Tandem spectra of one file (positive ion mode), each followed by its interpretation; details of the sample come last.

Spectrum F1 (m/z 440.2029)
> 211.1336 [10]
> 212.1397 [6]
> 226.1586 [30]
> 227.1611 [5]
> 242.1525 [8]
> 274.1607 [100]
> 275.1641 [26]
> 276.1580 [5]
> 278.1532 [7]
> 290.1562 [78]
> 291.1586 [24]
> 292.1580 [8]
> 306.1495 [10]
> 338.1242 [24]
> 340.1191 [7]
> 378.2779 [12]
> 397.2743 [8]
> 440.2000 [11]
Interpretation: Not annotated. Elutes at 7.3 min.

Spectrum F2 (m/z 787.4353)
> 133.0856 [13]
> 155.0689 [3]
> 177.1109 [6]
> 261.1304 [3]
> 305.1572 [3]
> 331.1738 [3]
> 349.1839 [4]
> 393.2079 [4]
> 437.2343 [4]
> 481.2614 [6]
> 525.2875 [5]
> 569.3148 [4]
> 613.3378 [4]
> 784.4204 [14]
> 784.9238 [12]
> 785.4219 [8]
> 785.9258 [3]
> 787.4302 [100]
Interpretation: Unknown. Elutes at 5.2 min.

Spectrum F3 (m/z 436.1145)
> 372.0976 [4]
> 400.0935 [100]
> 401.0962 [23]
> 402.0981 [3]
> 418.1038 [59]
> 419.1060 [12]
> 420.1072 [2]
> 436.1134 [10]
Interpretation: Precursor ion composition C20H15FN7O4+; no structure assigned. Elutes at 4.6 min.
Peak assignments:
372.0976: C19H11FN7O+ (CH2O2 + H2O lost)
400.0935: C20H11FN7O2+ (2 H2O lost)
418.1038: C20H13FN7O3+ (H2O lost)
436.1134: precursor

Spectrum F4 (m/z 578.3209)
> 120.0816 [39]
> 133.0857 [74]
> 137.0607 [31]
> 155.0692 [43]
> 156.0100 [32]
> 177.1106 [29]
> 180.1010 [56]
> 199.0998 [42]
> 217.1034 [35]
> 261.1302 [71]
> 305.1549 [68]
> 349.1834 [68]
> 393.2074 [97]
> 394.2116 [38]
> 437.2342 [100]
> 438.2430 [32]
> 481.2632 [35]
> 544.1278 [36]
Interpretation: Unassigned. Elutes at 4.7 min.

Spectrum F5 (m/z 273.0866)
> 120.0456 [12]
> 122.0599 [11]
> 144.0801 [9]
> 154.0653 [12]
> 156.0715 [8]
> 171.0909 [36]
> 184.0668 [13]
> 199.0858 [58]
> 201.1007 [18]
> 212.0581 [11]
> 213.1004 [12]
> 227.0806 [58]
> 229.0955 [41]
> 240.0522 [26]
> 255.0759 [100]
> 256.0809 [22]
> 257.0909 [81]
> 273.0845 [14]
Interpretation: Likely formula C14H12N2O4 ([M+H]+, ion C14H13N2O4+). Confidence 0.88. Elutes at 5.7 min.
Peak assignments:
122.0599: C7H8NO+ (C7H5NO3 lost)
144.0801: C10H10N+ (C4H3NO4 lost)
154.0653: C11H8N+ (C3H5NO4 lost)
171.0909: C11H11N2+ (C3H2O4 lost)
199.0858: C12H11N2O+ (C2H2O3 lost)
201.1007: C12H13N2O+ (C2O3 lost)
212.0581: C12H8N2O2+•
227.0806: C13H11N2O2+ (CH2O2 lost)
229.0955: C13H13N2O2+ (CO2 lost)
240.0522: C13H8N2O3+•
255.0759: C14H11N2O3+ (H2O lost)
273.0845: precursor

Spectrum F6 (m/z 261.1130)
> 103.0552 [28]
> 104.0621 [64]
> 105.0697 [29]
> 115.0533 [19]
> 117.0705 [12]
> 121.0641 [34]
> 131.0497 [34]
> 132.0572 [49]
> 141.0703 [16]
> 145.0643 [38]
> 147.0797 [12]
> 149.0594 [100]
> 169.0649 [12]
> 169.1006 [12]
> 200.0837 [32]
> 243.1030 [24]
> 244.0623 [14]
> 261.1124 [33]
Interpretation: Ion formula C15H17O4+; adduct and structure open. Confidence 1.00. Elutes at 5.4 min.
Peak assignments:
104.0621: C8H8+•
105.0697: C8H9+ (C7H8O4 lost)
115.0533: C9H7+ (C6H10O4 lost)
121.0641: C8H9O+ (C7H8O3 lost)
132.0572: C9H8O+•
141.0703: C11H9+ (C4H8O4 lost)
145.0643: C10H9O+ (C5H8O3 lost)
147.0797: C10H11O+ (C5H6O3 lost)
149.0594: C9H9O2+ (C6H8O2 lost)
169.0649: C12H9O+ (C3H8O3 lost)
169.1006: C13H13+ (C2H4O4 lost)
261.1124: precursor

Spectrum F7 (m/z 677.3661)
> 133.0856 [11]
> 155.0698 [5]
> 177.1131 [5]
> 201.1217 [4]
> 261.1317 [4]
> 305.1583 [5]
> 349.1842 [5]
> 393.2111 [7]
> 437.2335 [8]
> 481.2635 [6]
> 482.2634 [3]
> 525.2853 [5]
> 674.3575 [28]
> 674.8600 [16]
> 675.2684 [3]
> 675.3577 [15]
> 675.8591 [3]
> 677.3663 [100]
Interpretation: No annotation. Elutes at 4.9 min.

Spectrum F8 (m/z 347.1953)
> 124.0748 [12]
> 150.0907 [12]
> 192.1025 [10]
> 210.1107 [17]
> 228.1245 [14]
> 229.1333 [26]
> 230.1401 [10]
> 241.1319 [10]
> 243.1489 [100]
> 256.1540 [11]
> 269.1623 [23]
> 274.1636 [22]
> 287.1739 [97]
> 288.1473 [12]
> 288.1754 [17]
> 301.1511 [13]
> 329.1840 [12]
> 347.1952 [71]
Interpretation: Likely formula C19H26N2O4 ([M+H]+, ion C19H27N2O4+). Confidence 0.95. Elutes at 6.1 min.
Peak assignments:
124.0748: C7H10NO+
150.0907: C9H12NO+ (C10H15NO3 lost)
210.1107: C11H16NO3+ (C8H11NO lost)
228.1245: C14H16N2O+•
229.1333: C14H17N2O+ (C5H10O3 lost)
230.1401: C14H18N2O+•
241.1319: C15H17N2O+ (C4H10O3 lost)
243.1489: C15H19N2O+ (C4H8O3 lost)
256.1540: C13H22NO4+ (C6H5N lost)
269.1623: C17H21N2O+ (C2H6O3 lost)
287.1739: C17H23N2O2+ (C2H4O2 lost)
288.1473: C16H20N2O3+•
329.1840: C19H25N2O3+ (H2O lost)
347.1952: precursor

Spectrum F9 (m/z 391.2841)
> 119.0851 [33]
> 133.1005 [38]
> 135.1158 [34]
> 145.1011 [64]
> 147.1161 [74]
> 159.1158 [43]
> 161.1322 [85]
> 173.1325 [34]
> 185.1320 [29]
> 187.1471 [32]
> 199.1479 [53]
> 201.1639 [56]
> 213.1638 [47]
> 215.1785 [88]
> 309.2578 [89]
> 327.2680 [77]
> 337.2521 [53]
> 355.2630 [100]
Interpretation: 12-Ketolithocholic acid, C24H38O4, [M+H]+, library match (level 2). SMILES CC(CCC(=O)O)C1CCC2C3CCC4CC(O)CCC4(C)C3CC(=O)C12C. (Lipids and lipid-like molecules / Steroids and steroid derivatives). Elutes at 7.5 min.
Peak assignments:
119.0851: C9H11+
133.1005: C10H13+
135.1158: C10H15+
145.1011: C11H13+
147.1161: C11H15+
159.1158: C12H15+
161.1322: C12H17+
173.1325: C13H17+
185.1320: C14H17+
187.1471: C14H19+
199.1479: C15H19+ (C9H20O4 lost)
201.1639: C15H21+ (C9H18O4 lost)
213.1638: C16H21+ (C8H18O4 lost)
215.1785: C16H23+ (C8H16O4 lost)
309.2578: C23H33+ (CH6O4 lost)
327.2680: C23H35O+ (CH2O2 + H2O lost)
337.2521: C24H33O+ (3 H2O lost)
355.2630: C24H35O2+ (2 H2O lost)

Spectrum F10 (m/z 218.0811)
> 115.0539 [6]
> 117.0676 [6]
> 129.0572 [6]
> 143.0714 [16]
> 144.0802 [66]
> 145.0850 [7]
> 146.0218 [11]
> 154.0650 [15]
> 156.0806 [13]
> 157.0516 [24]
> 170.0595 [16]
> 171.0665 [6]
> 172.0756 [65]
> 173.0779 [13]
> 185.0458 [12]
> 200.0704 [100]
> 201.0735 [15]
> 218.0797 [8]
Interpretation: Ion formula C12H12NO3+; adduct and structure open. Confidence 1.00. Elutes at 6.6 min.
Peak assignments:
115.0539: C9H7+ (C3H5NO3 lost)
143.0714: C10H9N+•
144.0802: C10H10N+ (C2H2O3 lost)
154.0650: C11H8N+ (CH2O2 + H2O lost)
156.0806: C11H10N+ (CH2O3 lost)
157.0516: C10H7NO+•
170.0595: C11H8NO+ (CH4O2 lost)
172.0756: C11H10NO+ (CH2O2 lost)
185.0458: C11H7NO2+•
200.0704: C12H10NO2+ (H2O lost)
218.0797: precursor

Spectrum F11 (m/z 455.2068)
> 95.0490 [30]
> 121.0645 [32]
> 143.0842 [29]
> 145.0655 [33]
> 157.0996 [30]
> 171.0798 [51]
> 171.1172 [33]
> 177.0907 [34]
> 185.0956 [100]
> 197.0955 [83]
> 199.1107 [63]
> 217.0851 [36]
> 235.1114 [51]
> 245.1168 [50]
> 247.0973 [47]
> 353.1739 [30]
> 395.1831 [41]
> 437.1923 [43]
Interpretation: Ion formula C26H31O7+; adduct and structure open. Confidence 0.98. Elutes at 6.3 min.
Peak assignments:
95.0490: C6H7O+
121.0645: C8H9O+
143.0842: C11H11+
157.0996: C12H13+
171.0798: C12H11O+
171.1172: C13H15+
177.0907: C11H13O2+
185.0956: C13H13O+
197.0955: C14H13O+
199.1107: C14H15O+
217.0851: C13H13O3+
235.1114: C17H15O+
245.1168: C15H17O3+
353.1739: C22H25O4+ (C4H6O3 lost)
395.1831: C24H27O5+ (C2H4O2 lost)
437.1923: C26H29O6+ (H2O lost)

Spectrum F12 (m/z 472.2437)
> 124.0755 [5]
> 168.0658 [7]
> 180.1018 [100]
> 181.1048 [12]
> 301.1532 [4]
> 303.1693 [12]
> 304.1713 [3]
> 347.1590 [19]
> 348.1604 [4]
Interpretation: No confident match or formula. Elutes at 5.2 min.

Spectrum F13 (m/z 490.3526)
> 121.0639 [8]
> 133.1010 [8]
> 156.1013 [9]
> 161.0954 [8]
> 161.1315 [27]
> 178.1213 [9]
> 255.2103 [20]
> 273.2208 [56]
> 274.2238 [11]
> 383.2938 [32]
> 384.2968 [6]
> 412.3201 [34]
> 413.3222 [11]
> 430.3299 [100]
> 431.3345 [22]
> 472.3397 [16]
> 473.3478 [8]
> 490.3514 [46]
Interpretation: Ion formula C29H48NO5+; adduct and structure open. Class: Steroids and steroid derivatives. Confidence 1.00. Elutes at 6.2 min.
Peak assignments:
121.0639: C8H9O+
133.1010: C10H13+
156.1013: C8H14NO2+
161.0954: C11H13O+
161.1315: C12H17+
178.1213: C11H16NO+
255.2103: C19H27+
273.2208: C19H29O+
383.2938: C26H39O2+ (C3H9NO3 lost)
412.3201: C27H42NO2+ (C2H6O3 lost)
430.3299: C27H44NO3+ (C2H4O2 lost)
472.3397: C29H46NO4+ (H2O lost)
490.3514: precursor

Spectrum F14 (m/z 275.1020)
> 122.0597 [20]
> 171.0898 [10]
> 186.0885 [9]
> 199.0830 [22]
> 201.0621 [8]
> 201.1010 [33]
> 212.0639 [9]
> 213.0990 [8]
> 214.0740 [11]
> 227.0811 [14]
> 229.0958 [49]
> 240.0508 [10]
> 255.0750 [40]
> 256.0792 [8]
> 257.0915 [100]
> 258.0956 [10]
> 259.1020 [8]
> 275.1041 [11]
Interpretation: Likely formula C14H14N2O4 ([M+H]+, ion C14H15N2O4+). Confidence 0.84. Elutes at 5.8 min.
Peak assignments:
122.0597: C7H8NO+ (C7H7NO3 lost)
171.0898: C11H11N2+ (C3H4O4 lost)
201.1010: C12H13N2O+ (C2H2O3 lost)
214.0740: C12H10N2O2+•
227.0811: C13H11N2O2+ (CH4O2 lost)
229.0958: C13H13N2O2+ (CH2O2 lost)
257.0915: C14H13N2O3+ (H2O lost)
275.1041: precursor

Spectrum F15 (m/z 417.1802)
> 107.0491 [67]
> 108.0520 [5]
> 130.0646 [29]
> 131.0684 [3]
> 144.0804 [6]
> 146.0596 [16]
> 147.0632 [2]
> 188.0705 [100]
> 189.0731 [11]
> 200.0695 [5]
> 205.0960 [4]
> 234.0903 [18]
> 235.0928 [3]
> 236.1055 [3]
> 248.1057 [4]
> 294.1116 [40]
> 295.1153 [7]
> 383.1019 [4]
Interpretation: Likely formula C25H24N2O4 ([M+H]+, ion C25H25N2O4+). Confidence 0.99. Elutes at 5.0 min.
Peak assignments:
107.0491: C7H7O+
130.0646: C9H8N+
144.0804: C10H10N+
146.0596: C9H8NO+
188.0705: C11H10NO2+
200.0695: C12H10NO2+
234.0903: C16H12NO+ (C9H13NO3 lost)
294.1116: C18H16NO3+ (C7H9NO lost)

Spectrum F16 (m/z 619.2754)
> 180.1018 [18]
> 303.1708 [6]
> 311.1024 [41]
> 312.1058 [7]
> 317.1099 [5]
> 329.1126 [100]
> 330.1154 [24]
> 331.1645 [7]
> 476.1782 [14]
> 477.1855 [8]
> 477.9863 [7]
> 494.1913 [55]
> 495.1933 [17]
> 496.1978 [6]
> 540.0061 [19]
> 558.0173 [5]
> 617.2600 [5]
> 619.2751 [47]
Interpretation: Likely formula C33H38N4O8 ([M+H]+, ion C33H39N4O8+). Class: Tetrapyrroles and derivatives. Confidence 0.93. Elutes at 5.7 min.
Peak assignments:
180.1018: C10H14NO2+
311.1024: C17H15N2O4+
329.1126: C17H17N2O5+
331.1645: C18H23N2O4+
476.1782: C26H26N3O6+ (C7H13NO2 lost)
477.1855: C28H29O7+ (C5H10N4O lost)
619.2751: precursor

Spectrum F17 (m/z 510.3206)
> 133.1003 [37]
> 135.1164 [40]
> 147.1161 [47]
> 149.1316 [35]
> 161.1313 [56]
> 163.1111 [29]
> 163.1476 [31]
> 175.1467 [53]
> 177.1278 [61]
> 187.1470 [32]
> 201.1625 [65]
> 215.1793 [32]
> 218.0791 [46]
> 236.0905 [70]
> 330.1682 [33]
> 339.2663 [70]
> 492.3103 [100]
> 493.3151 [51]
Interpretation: Best ion formula, uncertain: C31H44NO5+. Confidence 0.70. Elutes at 7.6 min.
Peak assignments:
133.1003: C10H13+
135.1164: C10H15+
147.1161: C11H15+
149.1316: C11H17+
161.1313: C12H17+
163.1111: C11H15O+
163.1476: C12H19+
175.1467: C13H19+
177.1278: C12H17O+
187.1470: C14H19+
201.1625: C15H21+
215.1793: C16H23+
218.0791: C12H12NO3+
236.0905: C12H14NO4+
330.1682: C19H24NO4+ (C12H20O lost)
339.2663: C24H35O+ (C7H9NO4 lost)
492.3103: C31H42NO4+ (H2O lost)
493.3151: C31H43NO4+•

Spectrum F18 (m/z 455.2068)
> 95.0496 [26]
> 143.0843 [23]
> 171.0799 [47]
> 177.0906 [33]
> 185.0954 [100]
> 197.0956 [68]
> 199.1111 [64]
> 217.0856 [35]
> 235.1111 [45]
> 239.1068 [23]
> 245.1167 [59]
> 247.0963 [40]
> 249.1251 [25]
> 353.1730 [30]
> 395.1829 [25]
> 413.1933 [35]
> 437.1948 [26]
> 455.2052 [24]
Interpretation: Ion formula C26H31O7+; adduct and structure open. Confidence 0.98. Elutes at 6.3 min.
Peak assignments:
95.0496: C6H7O+
143.0843: C11H11+
171.0799: C12H11O+
177.0906: C11H13O2+
185.0954: C13H13O+
197.0956: C14H13O+
199.1111: C14H15O+
217.0856: C13H13O3+
235.1111: C17H15O+
239.1068: C16H15O2+
245.1167: C15H17O3+
247.0963: C14H15O4+
249.1251: C18H17O+
353.1730: C22H25O4+ (C4H6O3 lost)
395.1829: C24H27O5+ (C2H4O2 lost)
413.1933: C24H29O6+ (C2H2O lost)
437.1948: C26H29O6+ (H2O lost)
455.2052: precursor

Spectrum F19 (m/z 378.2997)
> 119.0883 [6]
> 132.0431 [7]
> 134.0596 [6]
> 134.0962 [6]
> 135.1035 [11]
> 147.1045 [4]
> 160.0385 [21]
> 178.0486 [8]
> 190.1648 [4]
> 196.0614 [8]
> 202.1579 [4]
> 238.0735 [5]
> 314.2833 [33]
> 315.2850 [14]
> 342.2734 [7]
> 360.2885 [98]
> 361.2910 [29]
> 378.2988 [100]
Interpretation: Ion formula C23H40NO3+; adduct and structure open. Confidence 0.98. Elutes at 7.4 min.
Peak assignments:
132.0431: C8H6NO+
134.0596: C8H8NO+
134.0962: C9H12N+
135.1035: C9H13N+•
202.1579: C14H20N+ (C9H20O3 lost)
314.2833: C22H36N+ (CH2O2 + H2O lost)
360.2885: C23H38NO2+ (H2O lost)
378.2988: precursor

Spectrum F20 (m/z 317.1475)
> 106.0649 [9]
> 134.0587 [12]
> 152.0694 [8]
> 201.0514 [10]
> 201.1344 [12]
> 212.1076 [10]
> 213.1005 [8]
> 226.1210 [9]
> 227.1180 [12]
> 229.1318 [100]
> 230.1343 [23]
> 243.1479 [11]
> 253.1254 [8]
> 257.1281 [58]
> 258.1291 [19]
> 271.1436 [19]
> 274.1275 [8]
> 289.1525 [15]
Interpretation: Likely formula C17H20N2O4 ([M+H]+, ion C17H21N2O4+). Confidence 0.92. Elutes at 6.0 min.
Peak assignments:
106.0649: C7H8N+
134.0587: C8H8NO+ (C9H13NO3 lost)
152.0694: C8H10NO2+ (C9H11NO2 lost)
213.1005: C13H13N2O+ (C4H8O3 lost)
226.1210: C15H16NO+ (C2H5NO3 lost)
227.1180: C14H15N2O+ (C3H6O3 lost)
229.1318: C14H17N2O+ (C3H4O3 lost)
243.1479: C15H19N2O+ (C2H2O3 lost)
257.1281: C15H17N2O2+ (C2H4O2 lost)
271.1436: C16H19N2O2+ (CH2O2 lost)
289.1525: C16H21N2O3+ (CO lost)

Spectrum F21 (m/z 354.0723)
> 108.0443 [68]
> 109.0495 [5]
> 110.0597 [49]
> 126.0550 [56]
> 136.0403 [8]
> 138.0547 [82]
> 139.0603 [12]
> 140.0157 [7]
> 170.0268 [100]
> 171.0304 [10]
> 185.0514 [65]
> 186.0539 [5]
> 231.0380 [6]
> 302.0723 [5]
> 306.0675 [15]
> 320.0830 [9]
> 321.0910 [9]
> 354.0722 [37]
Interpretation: Neutral formula C15H13F2N3O3S ([M+H]+); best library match 4'-O-Demethyl pantoprazole sulfide, SMILES COc1c(CSc2nc3ccc(OC(F)F)cc3[nH]2)[nH]ccc1=O. Elutes at 4.8 min.
Peak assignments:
136.0403: C4H7FNO3+
185.0514: C8H7F2N2O+ (*c1nc2ccc(OC(F)F)cc2[nH]1)
302.0723: C15H10F2N3O2+ (H4OS lost)
306.0675: C14H10F2N3O3+ (CH4S lost)
320.0830: C15H12F2N3O3+ (H2S lost)
354.0722: precursor

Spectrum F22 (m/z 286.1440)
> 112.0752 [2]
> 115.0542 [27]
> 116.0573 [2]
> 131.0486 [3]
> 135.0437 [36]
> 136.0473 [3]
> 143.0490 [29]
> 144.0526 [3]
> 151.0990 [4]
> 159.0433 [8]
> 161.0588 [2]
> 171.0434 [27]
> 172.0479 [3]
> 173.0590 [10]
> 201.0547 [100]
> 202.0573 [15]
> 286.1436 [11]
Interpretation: Level 2: Piperine | C17H19NO3 | [M+H]+ | O=C(C=CC=Cc1ccc2c(c1)OCO2)N1CCCCC1. Compound class: Alkaloids and derivatives. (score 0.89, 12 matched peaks). Elutes at 7.6 min.
Peak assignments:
112.0752: C6H10NO+ (*C(=O)N1CCCCC1)
115.0542: C9H7+ (C8H13NO3 lost)
131.0486: C9H7O+ (C8H13NO2 lost)
135.0437: C8H7O2+ (C9H13NO lost)
143.0490: C10H7O+ (C7H13NO2 lost)
159.0433: C10H7O2+ (C7H13NO lost)
171.0434: C11H7O2+ (C6H13NO lost)
173.0590: C11H9O2+ (*C=CC=Cc1ccc2c(c1)OCO2)
201.0547: C12H9O3+ (*C(=O)C=CC=Cc1ccc2c(c1)OCO2)
286.1436: precursor

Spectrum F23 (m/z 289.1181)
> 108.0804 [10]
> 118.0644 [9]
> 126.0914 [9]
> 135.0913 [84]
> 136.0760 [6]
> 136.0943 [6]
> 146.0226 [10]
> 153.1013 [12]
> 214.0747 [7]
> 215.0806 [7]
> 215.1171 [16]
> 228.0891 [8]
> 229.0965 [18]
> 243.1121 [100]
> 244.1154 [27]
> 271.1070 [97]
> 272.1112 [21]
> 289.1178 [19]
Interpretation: Likely formula C15H16N2O4 ([M+H]+, ion C15H17N2O4+). Class: Organooxygen compounds. Confidence 0.97. Elutes at 5.7 min.
Peak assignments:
108.0804: C7H10N+ (C8H7NO4 lost)
118.0644: C8H8N+ (C7H9NO4 lost)
126.0914: C7H12NO+ (C8H5NO3 lost)
135.0913: C8H11N2+ (C7H6O4 lost)
136.0760: C8H10NO+ (C7H7NO3 lost)
153.1013: C8H13N2O+ (C7H4O3 lost)
215.0806: C12H11N2O2+ (C3H6O2 lost)
215.1171: C13H15N2O+ (C2H2O3 lost)
229.0965: C13H13N2O2+ (C2H4O2 lost)
243.1121: C14H15N2O2+ (CH2O2 lost)
271.1070: C15H15N2O3+ (H2O lost)
289.1178: precursor

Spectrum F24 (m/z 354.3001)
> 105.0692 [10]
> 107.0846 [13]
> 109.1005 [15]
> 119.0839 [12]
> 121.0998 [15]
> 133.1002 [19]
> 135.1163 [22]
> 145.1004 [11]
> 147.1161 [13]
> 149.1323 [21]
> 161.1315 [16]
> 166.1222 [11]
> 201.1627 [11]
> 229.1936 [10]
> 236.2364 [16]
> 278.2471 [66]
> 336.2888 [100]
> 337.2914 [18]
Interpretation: Ion formula C21H40NO3+; adduct and structure open. Confidence 0.98. Elutes at 7.4 min.
Peak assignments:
105.0692: C8H9+
107.0846: C8H11+
109.1005: C8H13+
119.0839: C9H11+
121.0998: C9H13+
133.1002: C10H13+
135.1163: C10H15+
145.1004: C11H13+
147.1161: C11H15+
149.1323: C11H17+
161.1315: C12H17+ (C9H23NO3 lost)
166.1222: C10H16NO+ (C11H24O2 lost)
236.2364: C16H30N+ (C5H10O3 lost)
278.2471: C18H32NO+ (C3H8O2 lost)
336.2888: C21H38NO2+ (H2O lost)

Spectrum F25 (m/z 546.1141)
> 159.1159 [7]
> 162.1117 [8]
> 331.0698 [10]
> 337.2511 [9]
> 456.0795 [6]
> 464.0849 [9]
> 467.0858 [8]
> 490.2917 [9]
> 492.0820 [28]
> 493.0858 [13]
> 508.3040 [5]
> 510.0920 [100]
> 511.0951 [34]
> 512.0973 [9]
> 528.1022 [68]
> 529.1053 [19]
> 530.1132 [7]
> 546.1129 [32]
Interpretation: Likely formula C27H19N3O10 ([M+H]+, ion C27H20N3O10+). Confidence 0.91. Elutes at 7.3 min.
Peak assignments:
331.0698: C19H11N2O4+
456.0795: C24H14N3O7+ (C3H6O3 lost)
464.0849: C26H14N3O6+ (CH6O4 lost)
467.0858: C26H15N2O7+ (CH5NO3 lost)
492.0820: C27H14N3O7+ (3 H2O lost)
510.0920: C27H16N3O8+ (2 H2O lost)
528.1022: C27H18N3O9+ (H2O lost)
546.1129: precursor

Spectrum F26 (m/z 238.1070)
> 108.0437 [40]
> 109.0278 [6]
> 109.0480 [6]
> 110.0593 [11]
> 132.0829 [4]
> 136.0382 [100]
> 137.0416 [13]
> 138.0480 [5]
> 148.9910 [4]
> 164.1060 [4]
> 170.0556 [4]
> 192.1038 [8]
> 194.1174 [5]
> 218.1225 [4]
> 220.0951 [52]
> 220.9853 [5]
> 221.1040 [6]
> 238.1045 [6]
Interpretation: Likely formula C12H15NO4 ([M+H]+, ion C12H16NO4+). Class: Benzene and substituted derivatives. Confidence 0.98. Elutes at 5.0 min.
Peak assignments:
108.0437: C6H6NO+ (C6H10O3 lost)
109.0278: C6H5O2+ (C6H11NO2 lost)
110.0593: C6H8NO+ (C6H8O3 lost)
136.0382: C7H6NO2+ (C5H10O2 lost)
194.1174: C11H16NO2+ (CO2 lost)
220.0951: C12H14NO3+ (H2O lost)
238.1045: precursor

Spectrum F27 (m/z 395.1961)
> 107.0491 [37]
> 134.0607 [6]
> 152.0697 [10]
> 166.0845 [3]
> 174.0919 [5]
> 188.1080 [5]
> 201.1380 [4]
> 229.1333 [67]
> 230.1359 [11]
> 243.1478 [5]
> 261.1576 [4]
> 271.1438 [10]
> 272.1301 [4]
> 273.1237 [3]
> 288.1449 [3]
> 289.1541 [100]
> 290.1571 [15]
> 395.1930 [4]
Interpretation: Likely formula C23H26N2O4 ([M+H]+, ion C23H27N2O4+). Confidence 0.96. Elutes at 6.7 min.
Peak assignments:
107.0491: C7H7O+
152.0697: C8H10NO2+
229.1333: C14H17N2O+ (C9H10O3 lost)
243.1478: C15H19N2O+ (C8H8O3 lost)
261.1576: C15H21N2O2+ (C8H6O2 lost)
271.1438: C16H19N2O2+ (C7H8O2 lost)
289.1541: C16H21N2O3+ (C7H6O lost)
395.1930: precursor

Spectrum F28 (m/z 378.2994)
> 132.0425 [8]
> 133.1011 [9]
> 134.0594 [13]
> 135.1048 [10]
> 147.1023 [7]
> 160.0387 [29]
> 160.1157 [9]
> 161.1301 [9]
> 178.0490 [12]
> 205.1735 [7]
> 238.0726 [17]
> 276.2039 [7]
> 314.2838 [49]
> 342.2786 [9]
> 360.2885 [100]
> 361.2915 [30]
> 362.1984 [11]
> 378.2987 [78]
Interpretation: Ion formula C23H40NO3+; adduct and structure open. Confidence 0.99. Elutes at 7.4 min.
Peak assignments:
133.1011: C10H13+
134.0594: C8H8NO+
314.2838: C22H36N+ (CH2O2 + H2O lost)
342.2786: C23H36NO+ (2 H2O lost)
360.2885: C23H38NO2+ (H2O lost)
378.2987: precursor

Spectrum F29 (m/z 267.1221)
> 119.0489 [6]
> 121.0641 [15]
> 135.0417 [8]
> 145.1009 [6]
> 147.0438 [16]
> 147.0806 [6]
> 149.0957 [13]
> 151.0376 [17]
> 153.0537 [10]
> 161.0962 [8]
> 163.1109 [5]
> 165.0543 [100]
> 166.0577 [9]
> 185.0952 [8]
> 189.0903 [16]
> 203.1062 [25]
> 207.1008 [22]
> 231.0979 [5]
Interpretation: Ion formula C14H19O5+; adduct and structure open. Confidence 0.98. Elutes at 4.9 min.
Peak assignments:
119.0489: C8H7O+ (C6H12O4 lost)
121.0641: C8H9O+ (C6H10O4 lost)
145.1009: C11H13+ (C3H6O5 lost)
147.0438: C9H7O2+ (C5H12O3 lost)
147.0806: C10H11O+ (C4H8O4 lost)
149.0957: C10H13O+ (C4H6O4 lost)
151.0376: C8H7O3+ (C6H12O2 lost)
153.0537: C8H9O3+ (C6H10O2 lost)
161.0962: C11H13O+ (C3H6O4 lost)
163.1109: C11H15O+ (C3H4O4 lost)
165.0543: C9H9O3+ (C5H10O2 lost)
185.0952: C13H13O+ (CH6O4 lost)
189.0903: C12H13O2+ (C2H6O3 lost)
203.1062: C13H15O2+ (CH2O2 + H2O lost)
207.1008: C12H15O3+ (C2H4O2 lost)

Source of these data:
The study covers: Homo sapiens, Rattus norvegicus
Mass spectrometer: maXis
Preparation in this study: Stool extracts, C18 reversed-phase UHPLC, Bruker maXis Impact QTOF, positive polarity LC-MS/MS.
Method: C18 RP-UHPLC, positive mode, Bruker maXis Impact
Material: stool
Study: Global Stool Dataset - C18-LC-MS/MS Positive polarity
Repository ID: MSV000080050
